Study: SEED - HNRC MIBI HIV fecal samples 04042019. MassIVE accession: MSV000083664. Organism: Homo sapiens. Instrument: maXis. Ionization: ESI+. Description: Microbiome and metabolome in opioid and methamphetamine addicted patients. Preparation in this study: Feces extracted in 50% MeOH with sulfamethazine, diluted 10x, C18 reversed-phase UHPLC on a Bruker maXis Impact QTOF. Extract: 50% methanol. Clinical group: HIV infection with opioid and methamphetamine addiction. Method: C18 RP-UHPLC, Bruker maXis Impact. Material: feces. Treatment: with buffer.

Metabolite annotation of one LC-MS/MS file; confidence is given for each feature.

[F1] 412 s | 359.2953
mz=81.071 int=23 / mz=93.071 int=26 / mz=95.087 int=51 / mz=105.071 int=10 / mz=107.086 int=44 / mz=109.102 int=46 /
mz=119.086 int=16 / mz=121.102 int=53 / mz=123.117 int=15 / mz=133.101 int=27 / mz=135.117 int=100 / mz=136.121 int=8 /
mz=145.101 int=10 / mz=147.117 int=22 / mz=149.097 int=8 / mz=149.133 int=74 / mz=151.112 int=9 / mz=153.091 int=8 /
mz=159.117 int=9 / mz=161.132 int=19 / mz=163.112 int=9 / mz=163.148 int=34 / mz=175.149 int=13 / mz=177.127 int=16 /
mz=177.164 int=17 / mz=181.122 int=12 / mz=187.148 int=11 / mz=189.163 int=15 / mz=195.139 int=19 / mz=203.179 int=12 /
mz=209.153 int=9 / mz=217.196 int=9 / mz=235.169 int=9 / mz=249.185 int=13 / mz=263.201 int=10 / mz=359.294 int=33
Composition C24H39O2+; not identified further. Likely class: Steroids and steroid derivatives.
Annotated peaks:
- 359.294 C24H39O2+ precursor
- 263.201 C17H27O2+ loss of C7H12
- 249.185 C16H25O2+
- 235.169 C15H23O2+
- 217.196 C16H25+
- 203.179 C15H23+
- 195.139 C12H19O2+
- 189.163 C14H21+
- 187.148 C14H19+
- 181.122 C11H17O2+
- 177.164 C13H21+
- 177.127 C12H17O+
- 175.149 C13H19+
- 163.148 C12H19+
- 163.112 C11H15O+
- 161.132 C12H17+
- 159.117 C12H15+
- 153.091 C9H13O2+
- 151.112 C10H15O+
- 149.133 C11H17+
- 149.097 C10H13O+
- 147.117 C11H15+
- 145.101 C11H13+
- 135.117 C10H15+
- 133.101 C10H13+
- 123.117 C9H15+
- 121.102 C9H13+
- 119.086 C9H11+
- 109.102 C8H13+
- 107.086 C8H11+
- 105.071 C8H9+
- 95.087 C7H11+
- 93.071 C7H9+
- 81.071 C6H9+

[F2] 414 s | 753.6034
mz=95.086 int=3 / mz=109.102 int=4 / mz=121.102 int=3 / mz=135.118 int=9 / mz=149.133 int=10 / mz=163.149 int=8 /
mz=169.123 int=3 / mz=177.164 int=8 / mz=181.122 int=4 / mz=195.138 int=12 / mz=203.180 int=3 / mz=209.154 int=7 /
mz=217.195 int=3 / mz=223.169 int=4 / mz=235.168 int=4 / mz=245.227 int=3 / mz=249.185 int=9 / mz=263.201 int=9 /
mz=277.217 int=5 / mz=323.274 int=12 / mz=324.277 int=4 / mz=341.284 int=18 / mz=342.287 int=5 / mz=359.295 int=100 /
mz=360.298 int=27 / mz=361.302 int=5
Composition C48H81O6+; not identified further. Likely class: Steroids and steroid derivatives.
Annotated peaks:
- 359.295 C24H39O2+
- 341.284 C24H37O+
- 323.274 C24H35+
- 277.217 C18H29O2+
- 263.201 C17H27O2+
- 249.185 C16H25O2+
- 209.154 C13H21O2+
- 195.138 C12H19O2+
- 177.164 C13H21+
- 163.149 C12H19+
- 149.133 C11H17+
- 135.118 C10H15+

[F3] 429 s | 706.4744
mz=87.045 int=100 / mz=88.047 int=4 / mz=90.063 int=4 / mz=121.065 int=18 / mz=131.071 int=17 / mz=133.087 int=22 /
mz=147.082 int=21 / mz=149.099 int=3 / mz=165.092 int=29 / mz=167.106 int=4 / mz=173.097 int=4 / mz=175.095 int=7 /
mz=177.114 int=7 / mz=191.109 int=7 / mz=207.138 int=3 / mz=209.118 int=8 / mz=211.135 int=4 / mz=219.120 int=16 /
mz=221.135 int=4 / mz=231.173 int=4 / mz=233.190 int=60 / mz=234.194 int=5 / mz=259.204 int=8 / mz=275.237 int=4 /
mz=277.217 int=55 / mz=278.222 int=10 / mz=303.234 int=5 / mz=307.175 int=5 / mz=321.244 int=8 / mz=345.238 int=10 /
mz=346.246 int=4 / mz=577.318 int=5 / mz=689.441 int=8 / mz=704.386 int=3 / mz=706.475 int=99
Likely formula C36H64O12 ([M+NH4]+, ion C36H68NO12+).
Annotated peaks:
- 706.475 C36H68NO12+ precursor
- 321.244 C20H33O3+
- 307.175 C14H27O7+
- 303.234 C20H31O2+
- 277.217 C18H29O2+
- 233.190 C16H25O+
- 209.118 C12H17O3+
- 177.114 C8H17O4+
- 165.092 C10H13O2+
- 133.087 C6H13O3+
- 131.071 C6H11O3+
- 121.065 C8H9O+
- 87.045 C4H7O2+
Ranked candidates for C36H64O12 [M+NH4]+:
- 20% CCCCCCCCc1ccc(OCCOCCOCCOCCOCCOCCOCCOCCOCCOCCOC(C)=O)cc1
- 13% CC(=O)OCCOCCOCCOCCOCCOCCOCCOCCOCCOCCOc1ccc(C(C)(C)CC(C)(C)C)cc1 (in silico)
- 67% other

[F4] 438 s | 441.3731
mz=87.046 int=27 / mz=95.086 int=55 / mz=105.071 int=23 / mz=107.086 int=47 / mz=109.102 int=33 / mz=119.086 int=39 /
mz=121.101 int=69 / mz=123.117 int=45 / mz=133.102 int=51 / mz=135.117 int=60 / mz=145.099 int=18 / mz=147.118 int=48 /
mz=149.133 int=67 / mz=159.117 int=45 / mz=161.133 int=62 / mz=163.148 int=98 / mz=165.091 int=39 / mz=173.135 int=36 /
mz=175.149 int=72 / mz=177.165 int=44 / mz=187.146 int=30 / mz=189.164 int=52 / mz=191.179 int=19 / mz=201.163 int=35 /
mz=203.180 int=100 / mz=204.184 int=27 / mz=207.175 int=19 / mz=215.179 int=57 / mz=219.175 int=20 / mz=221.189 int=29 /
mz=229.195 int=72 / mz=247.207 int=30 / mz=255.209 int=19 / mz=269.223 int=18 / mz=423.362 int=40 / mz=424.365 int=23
Level 2: Soyaspongenol C | C30H48O2 | [M+H]+ | CC1(C)C=CC2(C)CCC3(C)C(=CCC4C5(C)CCC(O)C(C)(CO)C5CCC43C)C2C1. (Lipids and lipid-like molecules > Prenol lipids).
Annotated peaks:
- 423.362 C30H47O+ loss of H2O
- 247.207 C17H27O+
- 219.175 C15H23O+
- 215.179 C16H23+
- 203.180 C15H23+
- 191.179 C14H23+
- 189.164 C14H21+
- 177.165 C13H21+
- 175.149 C13H19+
- 163.148 C12H19+
- 161.133 C12H17+
- 159.117 C12H15+
- 149.133 C11H17+
- 147.118 C11H15+
- 135.117 C10H15+
- 133.102 C10H13+
- 123.117 C9H15+
- 121.101 C9H13+
- 119.086 C9H11+
- 109.102 C8H13+
- 107.086 C8H11+
- 105.071 C8H9+
- 95.086 C7H11+

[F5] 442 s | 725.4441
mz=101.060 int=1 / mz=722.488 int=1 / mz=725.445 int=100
Likely formula C37H66O12 ([M+Na]+, ion C37H66NaO12+). This ion alone may not settle the call.
Annotated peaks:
- 725.445 C37H66NaO12+ precursor
- 101.060 C5H9O2+

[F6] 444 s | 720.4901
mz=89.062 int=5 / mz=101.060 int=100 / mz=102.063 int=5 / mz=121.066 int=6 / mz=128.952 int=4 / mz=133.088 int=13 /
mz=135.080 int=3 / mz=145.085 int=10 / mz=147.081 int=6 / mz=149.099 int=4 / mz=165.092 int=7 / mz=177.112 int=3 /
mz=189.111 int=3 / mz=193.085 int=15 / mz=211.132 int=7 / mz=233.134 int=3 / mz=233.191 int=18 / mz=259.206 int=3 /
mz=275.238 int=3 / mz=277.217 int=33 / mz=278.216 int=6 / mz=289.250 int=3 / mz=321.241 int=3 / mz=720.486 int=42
Likely formula C37H66O12 ([M+NH4]+, ion C37H70NO12+).
Annotated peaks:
- 720.486 C37H70NO12+ precursor
- 277.217 C18H29O2+
- 233.191 C16H25O+
- 165.092 C10H13O2+
- 147.081 C10H11O+
- 121.066 C8H9O+
- 101.060 C5H9O2+
Ranked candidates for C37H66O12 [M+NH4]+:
- 16% CCCCCCCCc1ccc(OCCOCCOCCOCCOCCOCCOCCOCCOCCOCCOC(=O)CC)cc1 (in silico)
- 6% CCC(=O)OCCOCCOCCOCCOCCOCCOCCOCCOCCOCCOc1ccc(C(C)(C)CC(C)(C)C)cc1 (in silico)
- 5% CCCCCCCCc1ccc(OCCOCCOCCOCCOCCOCCOCCOCCOCCOCCC(=O)OCC)cc1
- 73% other

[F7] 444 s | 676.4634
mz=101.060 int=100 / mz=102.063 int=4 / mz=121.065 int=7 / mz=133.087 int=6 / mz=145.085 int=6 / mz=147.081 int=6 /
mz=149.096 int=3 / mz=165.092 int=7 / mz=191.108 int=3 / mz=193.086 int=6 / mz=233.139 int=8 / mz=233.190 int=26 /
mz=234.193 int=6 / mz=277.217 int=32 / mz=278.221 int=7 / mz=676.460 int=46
Likely formula C35H62O11 ([M+NH4]+, ion C35H66NO11+). Likely class: Benzene and substituted derivatives.
Annotated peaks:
- 676.460 C35H66NO11+ precursor
- 277.217 C18H29O2+
- 233.190 C16H25O+
- 233.139 C11H21O5+
- 193.086 C11H13O3+
- 165.092 C10H13O2+
- 147.081 C10H11O+
- 133.087 C6H13O3+
- 121.065 C8H9O+
- 101.060 C5H9O2+
Ranked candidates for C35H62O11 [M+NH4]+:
- 11% CCC(=O)OCCOCCOCCOCCOCCOCCOCCOCCOCCOc1ccc(C(C)(C)CC(C)(C)C)cc1 (in silico)
- 89% other

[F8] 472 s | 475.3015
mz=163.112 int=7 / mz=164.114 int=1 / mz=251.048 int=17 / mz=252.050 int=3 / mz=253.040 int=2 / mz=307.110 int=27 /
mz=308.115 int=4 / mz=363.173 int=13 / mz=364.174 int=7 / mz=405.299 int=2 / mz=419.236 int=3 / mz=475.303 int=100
Unassigned.

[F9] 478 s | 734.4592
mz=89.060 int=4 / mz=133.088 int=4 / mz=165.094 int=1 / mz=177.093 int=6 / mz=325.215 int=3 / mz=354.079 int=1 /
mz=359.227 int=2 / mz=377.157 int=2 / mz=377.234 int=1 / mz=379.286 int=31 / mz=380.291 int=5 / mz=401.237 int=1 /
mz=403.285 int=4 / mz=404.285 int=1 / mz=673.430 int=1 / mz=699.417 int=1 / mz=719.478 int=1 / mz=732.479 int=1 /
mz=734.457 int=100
Unknown.

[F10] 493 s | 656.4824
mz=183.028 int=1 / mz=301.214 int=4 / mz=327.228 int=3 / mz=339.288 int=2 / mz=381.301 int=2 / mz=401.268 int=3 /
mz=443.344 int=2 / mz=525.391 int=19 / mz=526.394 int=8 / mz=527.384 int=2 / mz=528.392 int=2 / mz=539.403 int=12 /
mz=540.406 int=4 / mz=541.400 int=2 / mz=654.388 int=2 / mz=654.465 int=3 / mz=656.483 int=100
Unknown.

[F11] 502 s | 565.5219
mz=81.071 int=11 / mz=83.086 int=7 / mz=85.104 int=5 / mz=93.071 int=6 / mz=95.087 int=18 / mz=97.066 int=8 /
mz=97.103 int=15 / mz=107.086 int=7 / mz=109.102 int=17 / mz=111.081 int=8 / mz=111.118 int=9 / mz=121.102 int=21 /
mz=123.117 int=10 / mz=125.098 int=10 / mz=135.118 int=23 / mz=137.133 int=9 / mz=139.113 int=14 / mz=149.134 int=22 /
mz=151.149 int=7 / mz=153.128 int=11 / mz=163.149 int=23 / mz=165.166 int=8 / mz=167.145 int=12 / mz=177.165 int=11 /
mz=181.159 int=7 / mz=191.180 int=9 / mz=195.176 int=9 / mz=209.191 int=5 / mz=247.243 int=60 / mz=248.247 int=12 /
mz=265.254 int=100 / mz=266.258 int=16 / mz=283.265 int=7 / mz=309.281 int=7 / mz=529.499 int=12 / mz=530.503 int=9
Composition C36H69O4+; not identified further. Likely class: Fatty Acyls.
Annotated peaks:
- 529.499 C36H65O2+ loss of 2 H2O
- 283.265 C18H35O2+
- 265.254 C18H33O+
- 247.243 C18H31+
- 209.191 C14H25O+
- 195.176 C13H23O+
- 191.180 C14H23+
- 181.159 C12H21O+
- 177.165 C13H21+
- 163.149 C12H19+
- 153.128 C10H17O+
- 151.149 C11H19+
- 137.133 C10H17+
- 135.118 C10H15+
- 123.117 C9H15+
- 121.102 C9H13+
- 111.118 C8H15+
- 111.081 C7H11O+
- 109.102 C8H13+
- 107.086 C8H11+
- 83.086 C6H11+
